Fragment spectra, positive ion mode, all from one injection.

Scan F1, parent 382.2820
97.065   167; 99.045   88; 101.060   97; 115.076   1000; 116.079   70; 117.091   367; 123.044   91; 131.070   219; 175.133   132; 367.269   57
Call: Ion C18H40NO7+, likely [M+NH4]+ of C18H36O7; structure open. Elutes at 3.3 min.
Assigned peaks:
  175.133 C9H19O3+
  131.070 C6H11O3+
  123.044 C7H7O2+
  117.091 C6H13O2+
  115.076 C6H11O2+
  101.060 C5H9O2+
  99.045 C5H7O2+
  97.065 C6H9O+

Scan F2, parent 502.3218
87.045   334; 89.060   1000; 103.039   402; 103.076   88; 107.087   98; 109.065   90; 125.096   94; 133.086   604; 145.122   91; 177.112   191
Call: Ion C22H48NO11+, likely [M+NH4]+ of C22H44O11; structure open. Likely class: Carboxylic acids and derivatives. Elutes at 3.5 min.
Assigned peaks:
  177.112 C8H17O4+
  145.122 C8H17O2+
  109.065 C7H9O+
  103.076 C5H11O2+
  103.039 C4H7O3+
  89.060 C4H9O2+
  87.045 C4H7O2+

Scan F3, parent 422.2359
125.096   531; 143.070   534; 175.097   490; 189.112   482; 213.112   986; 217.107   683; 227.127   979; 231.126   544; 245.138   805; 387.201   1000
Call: Ion formula C19H36NO9+; adduct and structure open. Likely class: Glycerolipids. Elutes at 3.6 min.
Assigned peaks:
  387.201 C19H31O8+ loss of H2O + NH3
  245.138 C12H21O5+
  231.126 C14H17NO2+•
  227.127 C12H19O4+
  217.107 C10H17O5+
  213.112 C11H17O4+
  189.112 C9H17O4+
  175.097 C8H15O4+
  143.070 C7H11O3+

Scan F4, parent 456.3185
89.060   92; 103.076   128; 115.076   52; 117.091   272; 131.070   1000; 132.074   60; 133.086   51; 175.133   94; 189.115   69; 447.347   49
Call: Ion C21H46NO9+, likely [M+NH4]+ of C21H42O9; structure open. Likely class: Organooxygen compounds. Elutes at 3.6 min.
Assigned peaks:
  175.133 C9H19O3+
  131.070 C6H11O3+
  117.091 C6H13O2+
  115.076 C6H11O2+
  103.076 C5H11O2+
  89.060 C4H9O2+
Chance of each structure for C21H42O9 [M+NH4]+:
  CC(O)COC(C)COC(C)COC(C)COC(C)COC(C)COC(C)C(=O)O (in silico), p=0.19
  CC(O)COC(C)COC(C)COC(C)COC(C)COC(C)COCCC(=O)O, p=0.08
  not listed, p=0.73

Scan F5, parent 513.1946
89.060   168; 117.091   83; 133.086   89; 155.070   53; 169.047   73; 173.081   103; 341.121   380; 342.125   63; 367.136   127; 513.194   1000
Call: Ion C22H34NaO12+, likely [M+Na]+ of C22H34O12; structure open. Likely class: Carboxylic acids and derivatives. Elutes at 3.7 min.
Assigned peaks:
  513.194 precursor
  367.136 C16H24NaO8+
  341.121 C14H22NaO8+
  173.081 C8H13O4+
  169.047 C6H10NaO4+
  155.070 C8H11O3+
  117.091 C6H13O2+
  89.060 C4H9O2+
Chance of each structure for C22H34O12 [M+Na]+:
  O=C(O)CCCCC(=O)OCCOC(=O)CCCCC(=O)OCCOC(=O)CCCCC(=O)O (in silico), p=0.13
  not listed, p=0.87

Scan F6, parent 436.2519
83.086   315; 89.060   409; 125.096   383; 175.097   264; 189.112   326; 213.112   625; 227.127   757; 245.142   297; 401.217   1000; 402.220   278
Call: Ion formula C20H38NO9+; adduct and structure open. Likely class: Glycerolipids. Elutes at 3.9 min.
Assigned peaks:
  401.217 C20H33O8+ loss of H2O + NH3
  227.127 C12H19O4+
  213.112 C11H17O4+
  189.112 C9H17O4+
  175.097 C8H15O4+
  89.060 C4H9O2+
  83.086 C6H11+

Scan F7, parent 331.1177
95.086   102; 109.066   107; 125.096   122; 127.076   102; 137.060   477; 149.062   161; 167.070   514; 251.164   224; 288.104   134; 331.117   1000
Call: Ion formula C18H19O6+; adduct and structure open. Elutes at 3.9 min.
Assigned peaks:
  331.117 precursor
  167.070 C9H11O3+
  137.060 C8H9O2+
  127.076 C7H11O2+
  95.086 C7H11+

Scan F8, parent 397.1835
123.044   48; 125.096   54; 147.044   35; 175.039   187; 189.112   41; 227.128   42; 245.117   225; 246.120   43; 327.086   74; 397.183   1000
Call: Ion C18H30NaO8+, likely [M+Na]+ of C18H30O8; structure open. Another ion of the same compound would help confirm this. Elutes at 4.0 min.
Assigned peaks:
  397.183 precursor
  245.117 C15H17O3+
  227.128 C12H19O4+
  189.112 C9H17O4+
  175.039 C10H7O3+
  147.044 C9H7O2+
  123.044 C7H7O2+

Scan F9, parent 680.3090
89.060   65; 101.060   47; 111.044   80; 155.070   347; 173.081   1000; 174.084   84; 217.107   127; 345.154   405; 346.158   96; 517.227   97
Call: Ion C30H50NO16+, likely [M+NH4]+ of C30H46O16; structure open. Likely class: Carboxylic acids and derivatives. Elutes at 4.3 min.
Assigned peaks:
  517.227 C24H37O12+
  345.154 C16H25O8+
  217.107 C10H17O5+
  173.081 C8H13O4+
  155.070 C8H11O3+
  111.044 C6H7O2+
  101.060 C5H9O2+
  89.060 C4H9O2+
Chance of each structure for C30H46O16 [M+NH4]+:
  O=C(O)CCCCC(=O)OCCOC(=O)CCCCC(=O)OCCOC(=O)CCCCC(=O)OCCOC(=O)CCCCC(=O)O (in silico), p=0.19
  not listed, p=0.81

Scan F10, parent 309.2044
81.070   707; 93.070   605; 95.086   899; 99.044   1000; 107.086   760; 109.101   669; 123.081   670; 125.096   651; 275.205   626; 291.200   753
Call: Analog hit: FA 18:3;O2 | [M+H-H2O]+ | delta +15.9949 | +O. 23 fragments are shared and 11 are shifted. Ion formula C18H29O4+. The formula is firmer than the structure. Elutes at 4.3 min.
Assigned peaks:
  109.101 C8H13+
  107.086 C8H11+
  99.044 C5H7O2+
  95.086 C7H11+
  93.070 C7H9+
  81.070 C6H9+

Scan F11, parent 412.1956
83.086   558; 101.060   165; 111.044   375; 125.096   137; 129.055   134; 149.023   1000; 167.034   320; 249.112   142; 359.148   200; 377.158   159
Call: Ion C20H30NO8+, likely [M+NH4]+ of C20H26O8; structure open. Elutes at 4.4 min.
Assigned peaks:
  377.158 C20H25O7+ loss of H2O + NH3
  359.148 C20H23O6+ loss of 2 H2O + NH3
  249.112 C14H17O4+
  167.034 C8H7O4+
  149.023 C8H5O3+
  129.055 C6H9O3+
  111.044 C6H7O2+
  101.060 C5H9O2+
  83.086 C6H11+

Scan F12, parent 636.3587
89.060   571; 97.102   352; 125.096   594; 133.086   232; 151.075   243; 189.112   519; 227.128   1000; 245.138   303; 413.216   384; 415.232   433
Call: Ion C30H54NO13+, likely [M+NH4]+ of C30H50O13; structure open. Elutes at 4.4 min.
Assigned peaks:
  415.232 C21H35O8+
  413.216 C21H33O8+
  245.138 C12H21O5+
  227.128 C12H19O4+
  189.112 C9H17O4+
  151.075 C9H11O2+
  97.102 C7H13+
  89.060 C4H9O2+

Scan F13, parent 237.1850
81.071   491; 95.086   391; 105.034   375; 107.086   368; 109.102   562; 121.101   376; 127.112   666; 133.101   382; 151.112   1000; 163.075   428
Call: Ion C15H25O2+, likely [M+H]+ of C15H24O2; structure open. Elutes at 4.4 min.
Assigned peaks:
  151.112 C10H15O+ loss of C5H10O
  127.112 C8H15O+
  121.101 C9H13+
  109.102 C8H13+
  107.086 C8H11+
  105.034 C7H5O+
  95.086 C7H11+
  81.071 C6H9+

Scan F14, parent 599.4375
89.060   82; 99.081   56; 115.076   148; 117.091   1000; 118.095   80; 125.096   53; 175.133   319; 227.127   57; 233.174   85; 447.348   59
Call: [M+H]+ of C30H62O11: PPG (10), CC(O)COC(C)COC(C)COC(C)COC(C)COC(C)COC(C)COC(C)COC(C)COC(C)CO, or an isomer much like it. Likely class: Organooxygen compounds. Elutes at 4.5 min.
Assigned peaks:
  233.174 C12H25O4+
  227.127 C12H19O4+
  175.133 C9H19O3+
  117.091 C6H13O2+
  115.076 C6H11O2+
  99.081 C6H11O+
  89.060 C4H9O2+
Chance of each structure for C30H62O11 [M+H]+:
  PPG (10), CC(O)COC(C)COC(C)COC(C)COC(C)COC(C)COC(C)COC(C)COC(C)COC(C)CO, p=0.49
  CC(O)COC(C)COC(C)COC(C)COC(C)COCC(C)OCC(C)OCC(C)OCC(C)OCC(C)O, p=0.09
  not listed, p=0.42

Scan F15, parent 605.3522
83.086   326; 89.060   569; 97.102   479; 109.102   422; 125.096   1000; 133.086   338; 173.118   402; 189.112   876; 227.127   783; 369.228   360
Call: Ion formula probably C30H53O12+. Elutes at 4.6 min.
Assigned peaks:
  369.228 C20H33O6+
  227.127 C12H19O4+
  189.112 C9H17O4+
  173.118 C9H17O3+
  109.102 C8H13+
  97.102 C7H13+
  89.060 C4H9O2+
  83.086 C6H11+

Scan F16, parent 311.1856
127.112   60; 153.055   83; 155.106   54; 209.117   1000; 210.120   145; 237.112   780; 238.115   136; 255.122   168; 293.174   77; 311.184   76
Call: Ion formula probably C17H27O5+. Elutes at 4.6 min.
Assigned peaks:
  311.184 precursor
  293.174 C17H25O4+ loss of H2O
  255.122 C13H19O5+ loss of C4H8
  237.112 C13H17O4+ loss of C4H10O
  209.117 C12H17O3+
  155.106 C9H15O2+
  153.055 C8H9O3+
  127.112 C8H15O+

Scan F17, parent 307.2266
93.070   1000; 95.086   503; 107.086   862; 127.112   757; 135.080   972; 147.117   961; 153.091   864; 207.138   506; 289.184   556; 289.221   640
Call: Ion C19H31O3+, likely [M+H]+ of C19H30O3; structure open. Elutes at 4.7 min.
Assigned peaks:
  207.138 C13H19O2+
  153.091 C9H13O2+
  147.117 C11H15+
  135.080 C9H11O+
  127.112 C8H15O+
  107.086 C8H11+
  95.086 C7H11+
  93.070 C7H9+

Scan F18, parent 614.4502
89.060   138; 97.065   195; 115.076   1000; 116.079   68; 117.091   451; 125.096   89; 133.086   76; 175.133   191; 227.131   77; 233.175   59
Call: Ion C30H64NO11+, likely [M+NH4]+ of C30H60O11; structure open. Likely class: Organooxygen compounds. Elutes at 4.7 min.
Assigned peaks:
  233.175 C12H25O4+
  175.133 C9H19O3+
  117.091 C6H13O2+
  115.076 C6H11O2+
  97.065 C6H9O+
  89.060 C4H9O2+
Chance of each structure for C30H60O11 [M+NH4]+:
  CC(O)COC(C)COC(C)COC(C)COC(C)COC(C)COC(C)COC(C)COC(C)COCC1CO1 (in silico), p=0.14
  CC(CO)OCC(C)OCC(C)OCC(C)OCC(C)OCC(C)OCC(C)OCC(C)OCC(C)OCC1CO1 (in silico), p=0.03
  not listed, p=0.83

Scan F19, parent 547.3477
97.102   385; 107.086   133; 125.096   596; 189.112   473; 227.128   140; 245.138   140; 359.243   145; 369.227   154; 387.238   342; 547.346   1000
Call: Ion C28H51O10+, likely [M+H]+ of C28H50O10; structure open. Elutes at 4.7 min.
Assigned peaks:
  547.346 precursor
  387.238 C20H35O7+
  369.227 C20H33O6+
  359.243 C19H35O6+
  245.138 C12H21O5+
  227.128 C12H19O4+
  189.112 C9H17O4+
  107.086 C8H11+
  97.102 C7H13+

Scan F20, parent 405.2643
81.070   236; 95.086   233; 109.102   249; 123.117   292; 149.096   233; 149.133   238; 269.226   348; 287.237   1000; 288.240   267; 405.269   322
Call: Ion formula C24H37O5+; adduct and structure open. Elutes at 4.8 min.
Assigned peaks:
  405.269 precursor
  287.237 C20H31O+
  269.226 C20H29+
  149.133 C11H17+
  149.096 C10H13O+
  123.117 C9H15+
  109.102 C8H13+
  95.086 C7H11+
  81.070 C6H9+

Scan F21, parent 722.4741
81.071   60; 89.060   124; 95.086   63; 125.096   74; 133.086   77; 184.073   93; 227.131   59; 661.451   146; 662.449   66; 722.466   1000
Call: Lipid: PC 32:6 (C40H68NO8P, [M+H]+). Only the total of carbons and double bonds is known. Elutes at 4.8 min.
Assigned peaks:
  661.451 C38H64NO6P+•
  227.131 C15H17NO+•
  184.073 C5H15NO4P+
  95.086 C7H11+
  81.071 C6H9+

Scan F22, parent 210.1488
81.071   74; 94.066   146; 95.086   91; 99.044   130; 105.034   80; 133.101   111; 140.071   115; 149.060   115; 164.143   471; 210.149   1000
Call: Ion formula C12H20NO2+; adduct and structure open. Elutes at 4.8 min.
Assigned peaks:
  210.149 precursor
  164.143 C11H18N+ loss of CH2O2
  140.071 C7H10NO2+ loss of C5H10
  105.034 C7H5O+
  99.044 C5H7O2+
  95.086 C7H11+
  94.066 C6H8N+
  81.071 C6H9+

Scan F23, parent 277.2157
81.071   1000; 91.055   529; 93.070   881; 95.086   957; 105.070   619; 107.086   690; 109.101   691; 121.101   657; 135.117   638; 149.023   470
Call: Tentative: FA 18:4 (C18H28O2, [M+H]+). (fatty acid). Elutes at 4.9 min.
Assigned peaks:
  135.117 C10H15+
  121.101 C9H13+
  109.101 C8H13+
  107.086 C8H11+
  105.070 C8H9+
  95.086 C7H11+
  93.070 C7H9+
  91.055 C7H7+
  81.071 C6H9+

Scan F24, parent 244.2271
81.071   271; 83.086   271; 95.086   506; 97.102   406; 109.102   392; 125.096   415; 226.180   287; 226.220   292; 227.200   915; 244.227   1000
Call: Ion formula C14H30NO2+; adduct and structure open. Elutes at 5.0 min.
Assigned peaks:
  244.227 precursor
  227.200 C14H27O2+ loss of NH3
  109.102 C8H13+
  97.102 C7H13+
  95.086 C7H11+
  83.086 C6H11+
  81.071 C6H9+

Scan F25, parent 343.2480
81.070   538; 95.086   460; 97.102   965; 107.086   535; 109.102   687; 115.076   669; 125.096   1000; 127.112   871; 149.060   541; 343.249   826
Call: Ion formula C19H35O5+; adduct and structure open. Elutes at 5.0 min.
Assigned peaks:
  343.249 precursor
  149.060 C9H9O2+
  127.112 C8H15O+
  115.076 C6H11O2+
  109.102 C8H13+
  107.086 C8H11+
  97.102 C7H13+
  95.086 C7H11+
  81.070 C6H9+

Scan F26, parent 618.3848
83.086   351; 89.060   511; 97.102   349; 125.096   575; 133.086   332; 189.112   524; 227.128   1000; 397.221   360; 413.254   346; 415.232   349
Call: Ion C31H56NO11+, likely [M+NH4]+ of C31H52O11; structure open. Elutes at 5.1 min.
Assigned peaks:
  415.232 C21H35O8+
  413.254 C22H37O7+
  397.221 C21H33O7+
  227.128 C12H19O4+
  189.112 C9H17O4+
  97.102 C7H13+
  89.060 C4H9O2+
  83.086 C6H11+

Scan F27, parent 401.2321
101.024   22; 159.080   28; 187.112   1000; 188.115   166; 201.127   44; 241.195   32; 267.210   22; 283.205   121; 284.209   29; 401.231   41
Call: Ion C24H33O5+, likely [M+H]+ of C24H32O5; structure open. Likely class: Prenol lipids. Elutes at 5.2 min.
Assigned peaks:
  401.231 precursor
  283.205 C20H27O+
  201.127 C14H17O+
  187.112 C13H15O+
Chance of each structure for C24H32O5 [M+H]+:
  Abiesadine q, CC(C)c1ccc2c(c1)C(=O)CC1C(C)(COC(=O)CCC(=O)O)CCCC21C, p=0.44
  COC(=O)CC(=O)OCC1(C)CCCC2(C)c3ccc(C(C)C)cc3C(=O)CC12 (in silico), p=0.04
  not listed, p=0.52

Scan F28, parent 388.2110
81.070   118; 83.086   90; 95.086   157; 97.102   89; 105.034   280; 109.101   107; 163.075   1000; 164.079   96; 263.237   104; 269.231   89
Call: Ion formula C22H30NO5+; adduct and structure open. Elutes at 5.3 min.
Assigned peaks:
  163.075 C10H11O2+
  109.101 C8H13+
  105.034 C7H5O+
  97.102 C7H13+
  95.086 C7H11+
  83.086 C6H11+
  81.070 C6H9+

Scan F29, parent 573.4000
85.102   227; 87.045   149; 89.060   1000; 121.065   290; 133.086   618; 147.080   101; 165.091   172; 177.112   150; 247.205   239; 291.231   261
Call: Ion formula C31H57O9+; adduct and structure open. Likely class: Phenol ethers. Elutes at 5.4 min.
Assigned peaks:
  291.231 C19H31O2+
  247.205 C17H27O+
  165.091 C10H13O2+
  147.080 C10H11O+
  121.065 C8H9O+
  87.045 C4H7O2+
  85.102 C6H13+

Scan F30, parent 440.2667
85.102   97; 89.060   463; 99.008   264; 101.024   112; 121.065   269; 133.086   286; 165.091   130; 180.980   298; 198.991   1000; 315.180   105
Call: Ion C20H42NO7S+, likely [M+NH4]+ of C20H38O7S; structure open. Likely class: Fatty Acyls. Elutes at 5.4 min.
Assigned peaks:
  198.991 C4H7O7S+
  180.980 C4H5O6S+
  165.091 C10H13O2+
  121.065 C8H9O+
  101.024 C4H5O3+
  99.008 C4H3O3+
  89.060 C4H9O2+
  85.102 C6H13+
Chance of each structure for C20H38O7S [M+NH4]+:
  Docusate, CCCCC(CC)COC(=O)CC(C(=O)OCC(CC)CCCC)S(=O)(=O)O, p=0.07
  4-(5,8-diethyldodecan-6-yloxy)-4-oxo-3-sulfobutanoic acid, CCCCC(CC)CC(OC(=O)C(CC(=O)O)S(=O)(=O)O)C(CC)CCCC, p=0.03
  CCCCCC(C)(C)OC(=O)CC(C(=O)OC(C)(C)CCCCC)S(=O)(=O)O, p=0.03
  not listed, p=0.87

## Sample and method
Organism or sample type: Homo sapiens
Mass spectrometer: Q Exactive
Study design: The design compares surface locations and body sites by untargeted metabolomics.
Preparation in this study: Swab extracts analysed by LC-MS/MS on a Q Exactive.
Material: skin swab
Project: MS Human habitat Group 3
Accession: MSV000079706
